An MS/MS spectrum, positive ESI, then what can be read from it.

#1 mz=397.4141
57.071 / 10 C4H9+
60.082 / 100 C3H10N+
67.055 / 4
69.071 / 13 C5H9+
71.086 / 12 C5H11+
73.040 / 8 C2H5N2O+
74.097 / 4
81.071 / 15 C6H9+
83.086 / 17 C6H11+
84.116 / 3
85.102 / 11 C6H13+
88.076 / 4 C4H10NO+
89.060 / 6
95.086 / 18 C7H11+
97.102 / 16 C7H13+
99.082 / 6 C6H11O+
100.113 / 7 C6H14N+
106.942 / 4
107.086 / 5 C8H11+
109.101 / 28 C8H13+
111.118 / 11 C8H15+
112.121 / 4
114.092 / 4
121.102 / 6 C9H13+
123.116 / 17 C9H15+
125.097 / 6 C8H13O+
133.101 / 4
135.118 / 7 C10H15+
137.133 / 5 C10H17+
149.132 / 7
151.147 / 9
163.148 / 5 C12H19+
177.165 / 4 C13H21+
191.178 / 4
221.940 / 4
338.337 / 4
What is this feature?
Ion formula C25H53N2O+; adduct and structure open. Retention time: 1019 s. Collision energy 30.

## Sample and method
Species: Homo sapiens
Acquired on: Agilent 6545 QTOF
Sample: extract: 80% methanol; strain: MDA-MB-231; genotype: control (empty vector); material: breast cancer cells; chromatography: Reversed phase; Agilent InfityLab Poroshell 120 SB-C18 (100 x 2.1mm, 2.7um)
Study: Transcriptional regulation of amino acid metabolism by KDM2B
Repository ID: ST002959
